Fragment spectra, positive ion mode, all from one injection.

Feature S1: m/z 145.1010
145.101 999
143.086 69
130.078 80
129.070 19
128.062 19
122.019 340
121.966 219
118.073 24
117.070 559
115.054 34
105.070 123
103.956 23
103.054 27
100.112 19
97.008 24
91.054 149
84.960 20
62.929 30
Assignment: The ion is C11H13+. RT = 238 s.
Possible structures for C11H14O [M+H-H2O]+ (probability): 4-methyl-1,2,3,4-tetrahydronaphthalen-1-ol, CC1CCC(O)c2ccccc21 0.04; 1-methyl-3,4-dihydro-2H-naphthalen-1-ol, CC1(O)CCCc2ccccc21 0.04; 2,2-dimethyl-1,3-dihydroinden-1-ol, CC1(C)Cc2ccccc2C1O 0.03; other 0.89
Peaks: m/z 91.054 C7H7+ loss of C4H6; m/z 103.054 C8H7+ loss of C3H6; m/z 105.070 C8H9+ loss of C3H4; m/z 115.054 C9H7+ loss of C2H6; m/z 117.070 C9H9+ loss of C2H4; m/z 130.078 C10H10+•; m/z 145.101 C11H13+ (precursor)

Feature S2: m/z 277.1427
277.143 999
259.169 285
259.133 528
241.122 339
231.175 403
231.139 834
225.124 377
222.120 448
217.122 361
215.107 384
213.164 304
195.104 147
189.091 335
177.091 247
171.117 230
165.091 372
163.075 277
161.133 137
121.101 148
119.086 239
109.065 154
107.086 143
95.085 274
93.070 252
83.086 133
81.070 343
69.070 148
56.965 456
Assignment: The ion is C16H21O4+. RT = 238 s.
Possible structures (probability): Tocopheronic acid, CC1=C(C)C(=O)C(CCC(C)(O)CCC(=O)O)=C(C)C1=O as [M+H-H2O]+ 0.20; CC(=CCC1=C(C)C(=O)C(C)=C(C)C1=O)CCC(=O)O as [M+H]+ 0.10; CC1=C(C)C(=O)C(CCC2(C)CCC(=O)O2)=C(C)C1=O as [M+H]+ 0.06; other 0.64
Peaks: m/z 69.070 C5H9+; m/z 81.070 C6H9+; m/z 83.086 C6H11+; m/z 93.070 C7H9+; m/z 95.085 C7H11+; m/z 107.086 C8H11+; m/z 109.065 C7H9O+; m/z 119.086 C9H11+; m/z 121.101 C9H13+; m/z 161.133 C12H17+; m/z 163.075 C10H11O2+; m/z 165.091 C10H13O2+; m/z 171.117 C13H15+; m/z 177.091 C11H13O2+; m/z 189.091 C12H13O2+ loss of C4H8O2; m/z 215.107 C14H15O2+ loss of C2H6O2; m/z 217.122 C14H17O2+ loss of C2H4O2; m/z 231.139 C15H19O2+ loss of CH2O2; m/z 241.122 C16H17O2+ loss of 2 H2O; m/z 259.133 C16H19O3+ loss of H2O; m/z 277.143 C16H21O4+ (precursor)

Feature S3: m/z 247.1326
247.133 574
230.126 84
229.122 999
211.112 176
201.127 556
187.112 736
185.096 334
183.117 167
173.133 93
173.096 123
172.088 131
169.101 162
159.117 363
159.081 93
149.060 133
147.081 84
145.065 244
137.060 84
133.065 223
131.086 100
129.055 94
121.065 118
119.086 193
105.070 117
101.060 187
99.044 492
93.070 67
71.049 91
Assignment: The ion is C15H19O3+. RT = 239 s.
Peaks: m/z 71.049 C4H7O+; m/z 93.070 C7H9+; m/z 99.044 C5H7O2+; m/z 101.060 C5H9O2+; m/z 105.070 C8H9+; m/z 119.086 C9H11+; m/z 121.065 C8H9O+; m/z 129.055 C6H9O3+; m/z 131.086 C10H11+; m/z 133.065 C9H9O+; m/z 137.060 C8H9O2+; m/z 145.065 C10H9O+; m/z 147.081 C10H11O+; m/z 149.060 C9H9O2+ loss of C6H10O; m/z 159.081 C11H11O+ loss of C4H8O2; m/z 159.117 C12H15+ loss of C3H4O3; m/z 169.101 C13H13+ loss of C2H6O3; m/z 172.088 C12H12O+•; m/z 173.096 C12H13O+ loss of C3H6O2; m/z 173.133 C13H17+ loss of C2H2O3; m/z 183.117 C14H15+ loss of CH2O2 + H2O; m/z 185.096 C13H13O+ loss of C2H6O2; m/z 187.112 C13H15O+ loss of C2H4O2; m/z 201.127 C14H17O+ loss of CH2O2; m/z 211.112 C15H15O+ loss of 2 H2O; m/z 229.122 C15H17O2+ loss of H2O; m/z 247.133 C15H19O3+ (precursor)

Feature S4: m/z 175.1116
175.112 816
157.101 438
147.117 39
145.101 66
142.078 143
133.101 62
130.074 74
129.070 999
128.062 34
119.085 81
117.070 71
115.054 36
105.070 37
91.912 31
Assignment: The ion is C12H15O+. RT = 239 s.
Peaks: m/z 117.070 C9H9+ loss of C3H6O; m/z 119.085 C9H11+ loss of C3H4O; m/z 129.070 C10H9+ loss of C2H6O; m/z 133.101 C10H13+ loss of C2H2O; m/z 142.078 C11H10+•; m/z 145.101 C11H13+ loss of CH2O; m/z 157.101 C12H13+ loss of H2O; m/z 175.112 C12H15O+ (precursor)

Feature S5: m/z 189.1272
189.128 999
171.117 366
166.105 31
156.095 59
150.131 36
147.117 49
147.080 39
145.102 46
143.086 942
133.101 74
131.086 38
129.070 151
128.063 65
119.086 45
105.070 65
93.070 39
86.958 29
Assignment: The ion is C13H17O+. RT = 239 s.
Peaks: m/z 93.070 C7H9+ loss of C6H8O; m/z 105.070 C8H9+ loss of C5H8O; m/z 119.086 C9H11+ loss of C4H6O; m/z 129.070 C10H9+ loss of C3H8O; m/z 131.086 C10H11+ loss of C3H6O; m/z 133.101 C10H13+ loss of C3H4O; m/z 143.086 C11H11+ loss of C2H6O; m/z 145.102 C11H13+ loss of C2H4O; m/z 147.080 C10H11O+ loss of C3H6; m/z 147.117 C11H15+ loss of C2H2O; m/z 171.117 C13H15+ loss of H2O; m/z 189.128 C13H17O+ (precursor)

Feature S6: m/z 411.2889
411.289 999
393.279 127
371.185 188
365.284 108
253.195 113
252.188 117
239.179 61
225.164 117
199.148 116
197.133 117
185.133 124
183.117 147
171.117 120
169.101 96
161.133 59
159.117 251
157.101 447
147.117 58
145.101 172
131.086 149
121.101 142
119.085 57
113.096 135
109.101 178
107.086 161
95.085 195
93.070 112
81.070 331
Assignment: C27H39O3+; most likely C27H42O5 as [M+H-2H2O]+. No structure assigned. RT = 240 s.
Peaks: m/z 81.070 C6H9+; m/z 93.070 C7H9+; m/z 95.085 C7H11+; m/z 107.086 C8H11+; m/z 109.101 C8H13+; m/z 113.096 C7H13O+; m/z 119.085 C9H11+; m/z 121.101 C9H13+; m/z 131.086 C10H11+; m/z 145.101 C11H13+; m/z 147.117 C11H15+; m/z 157.101 C12H13+; m/z 159.117 C12H15+; m/z 161.133 C12H17+; m/z 169.101 C13H13+; m/z 171.117 C13H15+; m/z 183.117 C14H15+; m/z 185.133 C14H17+; m/z 197.133 C15H17+; m/z 199.148 C15H19+; m/z 225.164 C17H21+; m/z 239.179 C18H23+; m/z 252.188 C19H24+•; m/z 253.195 C19H25+; m/z 365.284 C26H37O+ loss of CH2O2; m/z 393.279 C27H37O2+ loss of H2O; m/z 411.289 C27H39O3+ (precursor)

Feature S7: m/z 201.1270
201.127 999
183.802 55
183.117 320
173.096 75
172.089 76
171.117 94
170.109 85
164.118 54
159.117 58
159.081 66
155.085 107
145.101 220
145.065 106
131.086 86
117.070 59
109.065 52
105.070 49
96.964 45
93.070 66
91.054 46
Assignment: The ion is C14H17O+. RT = 240 s.
Peaks: m/z 91.054 C7H7+; m/z 93.070 C7H9+; m/z 105.070 C8H9+ loss of C6H8O; m/z 109.065 C7H9O+ loss of C7H8; m/z 117.070 C9H9+ loss of C5H8O; m/z 131.086 C10H11+ loss of C4H6O; m/z 145.065 C10H9O+ loss of C4H8; m/z 145.101 C11H13+ loss of C3H4O; m/z 155.085 C12H11+ loss of C2H6O; m/z 159.081 C11H11O+ loss of C3H6; m/z 159.117 C12H15+ loss of C2H2O; m/z 170.109 C13H14+•; m/z 171.117 C13H15+ loss of CH2O; m/z 172.089 C12H12O+•; m/z 173.096 C12H13O+ loss of C2H4; m/z 183.117 C14H15+ loss of H2O; m/z 201.127 C14H17O+ (precursor)

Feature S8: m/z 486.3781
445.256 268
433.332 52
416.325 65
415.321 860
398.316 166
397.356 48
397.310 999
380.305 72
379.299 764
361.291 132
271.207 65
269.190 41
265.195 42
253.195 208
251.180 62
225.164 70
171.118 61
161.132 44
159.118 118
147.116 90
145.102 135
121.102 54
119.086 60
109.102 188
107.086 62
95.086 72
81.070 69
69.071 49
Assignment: C27H52NO6+; most likely C27H48O6 as [M+NH4]+. No structure assigned. RT = 240 s.
Peaks: m/z 69.071 C5H9+; m/z 81.070 C6H9+; m/z 95.086 C7H11+; m/z 107.086 C8H11+; m/z 109.102 C8H13+; m/z 119.086 C9H11+; m/z 121.102 C9H13+; m/z 145.102 C11H13+; m/z 147.116 C11H15+; m/z 159.118 C12H15+; m/z 161.132 C12H17+; m/z 225.164 C17H21+; m/z 251.180 C19H23+; m/z 253.195 C19H25+; m/z 265.195 C20H25+; m/z 397.310 C27H41O2+ loss of H11NO4; m/z 415.321 C27H43O3+ loss of H9NO3; m/z 433.332 C27H45O4+ loss of 2 H2O + NH3

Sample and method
Source: Rattus norvegicus
Mass spectrometer: Q Exactive
Preparation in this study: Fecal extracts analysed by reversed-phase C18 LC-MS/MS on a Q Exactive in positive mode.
Treatment: control diet
Setting: chronic disruption of rhythms
Material: feces
Project: ONR Primary - Rat - fecal
MassIVE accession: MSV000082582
